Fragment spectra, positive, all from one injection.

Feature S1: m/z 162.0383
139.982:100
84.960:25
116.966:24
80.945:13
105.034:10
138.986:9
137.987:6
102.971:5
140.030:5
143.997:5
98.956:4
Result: No annotation. Eluted at 3.1 min.

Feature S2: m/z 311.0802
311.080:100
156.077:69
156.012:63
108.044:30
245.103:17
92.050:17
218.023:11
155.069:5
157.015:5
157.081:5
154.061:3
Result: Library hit: Sulfadimethoxine; C12H14N4O4S; [M+H]+; COc1cc(NS(=O)(=O)c2ccc(N)cc2)nc(OC)n1. Could also be Sulfadoxine (COc1ncnc(NS(=O)(=O)c2ccc(N)cc2)c1OC). Belongs to Benzenoids > Benzene and substituted derivatives. Eluted at 3.1 min.
Peaks: 311.080: precursor; 245.103: C12H13N4O2+ loss of H2O2S; 218.023: C6H8N3O4S+ loss of C6H7N; 156.077: C6H10N3O2+; 156.012: C6H6NO2S+; 154.061: C6H8N3O2+; 108.044: C6H6NO+; 92.050: C6H6N+

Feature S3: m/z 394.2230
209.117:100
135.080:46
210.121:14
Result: Best structure, with high confidence: Bisphenol A bis(2,3-dihydroxypropyl) ether, CC(C)(c1ccc(OCC(O)CO)cc1)c1ccc(OCC(O)CO)cc1 (C21H28O6, [M+NH4]+). Class: Benzene and substituted derivatives. Estimated probability 0.90. Eluted at 3.4 min.
Candidates for C21H28O6 [M+NH4]+, with the chance of each: Bisphenol A bis(2,3-dihydroxypropyl) ether, CC(C)(c1ccc(OCC(O)CO)cc1)c1ccc(OCC(O)CO)cc1 (0.90); not listed (0.10)
Peaks: 209.117: C12H17O3+ (piece *C(C)(C)c1ccc(OCC(O)CO)cc1); 135.080: C9H11O+

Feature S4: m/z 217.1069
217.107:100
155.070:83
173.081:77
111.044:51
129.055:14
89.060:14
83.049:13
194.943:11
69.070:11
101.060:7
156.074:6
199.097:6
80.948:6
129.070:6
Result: The ion is C10H17O5+. Estimated probability 0.99. Eluted at 3.5 min.
Peaks: 217.107: precursor; 199.097: C10H15O4+ loss of H2O; 173.081: C8H13O4+ loss of C2H4O; 155.070: C8H11O3+ loss of C2H6O2; 129.055: C6H9O3+ loss of C4H8O2; 111.044: C6H7O2+; 101.060: C5H9O2+; 89.060: C4H9O2+; 83.049: C5H7O+; 69.070: C5H9+

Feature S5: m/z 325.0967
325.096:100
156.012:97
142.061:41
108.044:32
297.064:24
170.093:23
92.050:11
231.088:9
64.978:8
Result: Likely formula C13H16N4O4S ([M+H]+, ion C13H17N4O4S+). Estimated probability 1.00. Eluted at 3.5 min.
Candidates for C13H16N4O4S [M+H]+, with the chance of each: CCOc1nc(NS(=O)(=O)c2ccc(N)cc2)cc(OC)n1 (in silico) (0.09); CCOc1cc(NS(=O)(=O)c2ccc(N)cc2)nc(OC)n1 (in silico) (0.05); CCOc1cc(OC)nc(NS(=O)(=O)c2ccc(N)cc2)n1 (in silico) (0.03); not listed (0.83)
Peaks: 325.096: precursor; 297.064: C11H13N4O4S+ loss of C2H4; 231.088: C11H11N4O2+ loss of C2H6O2S; 170.093: C7H12N3O2+; 156.012: C6H6NO2S+; 142.061: C5H8N3O2+; 108.044: C6H6NO+; 92.050: C6H6N+

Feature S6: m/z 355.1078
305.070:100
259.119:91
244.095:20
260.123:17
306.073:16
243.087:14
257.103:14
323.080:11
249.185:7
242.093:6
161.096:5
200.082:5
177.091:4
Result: Likely formula C14H18N4O5S ([M+H]+, ion C14H19N4O5S+). Estimated probability 0.96. Eluted at 3.5 min.
Peaks: 323.080: C13H15N4O4S+ loss of CH4O; 305.070: C13H13N4O3S+ loss of CH6O2; 259.119: C13H15N4O2+ loss of CH4O3S; 257.103: C13H13N4O2+ loss of CH6O3S; 244.095: C12H12N4O2+•; 243.087: C12H11N4O2+; 242.093: C13H12N3O2+; 200.082: C11H10N3O+; 177.091: C11H13O2+; 161.096: C11H13O+

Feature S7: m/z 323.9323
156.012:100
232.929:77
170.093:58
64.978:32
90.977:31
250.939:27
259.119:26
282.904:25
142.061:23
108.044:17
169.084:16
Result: No annotation. Eluted at 3.6 min.

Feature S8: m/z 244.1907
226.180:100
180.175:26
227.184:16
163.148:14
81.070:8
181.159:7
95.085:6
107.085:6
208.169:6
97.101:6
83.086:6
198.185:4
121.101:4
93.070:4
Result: Likely formula C13H25NO3 ([M+H]+, ion C13H26NO3+). Estimated probability 0.97. Eluted at 3.7 min.
Candidates for C13H25NO3 [M+H]+, with the chance of each: 13-amino-13-oxotridecanoic acid, NC(=O)CCCCCCCCCCCC(=O)O (in silico) (0.21); not listed (0.79)
Peaks: 226.180: C13H24NO2+ loss of H2O; 208.169: C13H22NO+ loss of 2 H2O; 198.185: C12H24NO+ loss of CH2O2; 181.159: C12H21O+ loss of CH5NO2; 180.175: C12H22N+ loss of CH2O2 + H2O; 163.148: C12H19+ loss of CH7NO3; 121.101: C9H13+; 107.085: C8H11+; 97.101: C7H13+; 95.085: C7H11+; 93.070: C7H9+; 83.086: C6H11+; 81.070: C6H9+

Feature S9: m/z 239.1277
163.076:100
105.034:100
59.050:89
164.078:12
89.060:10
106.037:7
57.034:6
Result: Likely formula C13H18O4 ([M+H]+, ion C13H19O4+). Estimated probability 0.97. Eluted at 3.8 min.
Candidates for C13H18O4 [M+H]+, with the chance of each: 2-[2-(2-methoxyethoxy)ethoxy]-1-phenylethanone, COCCOCCOCC(=O)c1ccccc1 (0.14); 1-(2-hydroxypropoxy)propan-2-yl benzoate, CC(O)COCC(C)OC(=O)c1ccccc1 (0.09); not listed (0.77)
Peaks: 163.076: C10H11O2+ loss of C3H8O2; 105.034: C7H5O+; 89.060: C4H9O2+; 59.050: C3H7O+; 57.034: C3H5O+

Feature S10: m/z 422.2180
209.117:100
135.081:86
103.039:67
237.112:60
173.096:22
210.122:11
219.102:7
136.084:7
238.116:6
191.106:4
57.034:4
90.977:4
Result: Likely formula C22H28O7 ([M+NH4]+, ion C22H32NO7+). Class: Benzene and substituted derivatives. Estimated probability 0.98. Eluted at 3.9 min.
Candidates for C22H28O7 [M+NH4]+, with the chance of each: CC(C)(c1ccc(OCC(O)CO)cc1)c1ccc(OCC(O)COC=O)cc1 (in silico) (0.19); CC(C)(c1ccc(OCC(O)CO)cc1)c1ccc(OCC(CO)OC=O)cc1 (in silico) (0.03); not listed (0.78)
Peaks: 237.112: C13H17O4+; 219.102: C13H15O3+; 209.117: C12H17O3+; 191.106: C12H15O2+; 173.096: C12H13O+; 135.081: C9H11O+; 103.039: C4H7O3+; 57.034: C3H5O+

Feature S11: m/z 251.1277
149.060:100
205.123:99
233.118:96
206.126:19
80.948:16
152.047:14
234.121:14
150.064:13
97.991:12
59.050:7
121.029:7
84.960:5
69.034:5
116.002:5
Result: Likely formula C14H18O4 ([M+H]+, ion C14H19O4+). Class: Organooxygen compounds. Estimated probability 0.96. Eluted at 4.0 min.
Candidates for C14H18O4 [M+H]+, with the chance of each: 5-(4-ethoxyphenyl)-3-methyl-5-oxopentanoic acid, CCOc1ccc(C(=O)CC(C)CC(=O)O)cc1 (0.22); 6-(4-ethoxyphenyl)-6-oxohexanoic acid, CCOc1ccc(C(=O)CCCCC(=O)O)cc1 (0.17); not listed (0.61)
Peaks: 233.118: C14H17O3+ loss of H2O; 205.123: C13H17O2+ loss of CH2O2; 152.047: C8H8O3+•; 149.060: C9H9O2+; 121.029: C7H5O2+; 69.034: C4H5O+; 59.050: C3H7O+

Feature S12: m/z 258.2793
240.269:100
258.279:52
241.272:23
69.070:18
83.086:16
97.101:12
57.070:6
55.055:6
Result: Likely formula C16H35NO ([M+H]+, ion C16H36NO+). Estimated probability 0.99. Eluted at 4.1 min.
Candidates for C16H35NO [M+H]+, with the chance of each: 1-aminohexadecan-2-ol, CCCCCCCCCCCCCCC(O)CN (0.22); CCCCCCCCCCCCC(O)CCCN (in silico) (0.03); not listed (0.75)
Peaks: 258.279: precursor; 240.269: C16H34N+ loss of H2O; 97.101: C7H13+; 83.086: C6H11+; 69.070: C5H9+; 57.070: C4H9+; 55.055: C4H7+

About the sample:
Mass spectrometer: Q Exactive
Study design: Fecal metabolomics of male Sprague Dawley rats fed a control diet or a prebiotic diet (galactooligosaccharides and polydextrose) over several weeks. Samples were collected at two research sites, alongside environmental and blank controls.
This injection: material: water; run type: medium control
Data set: ONR RatStudy
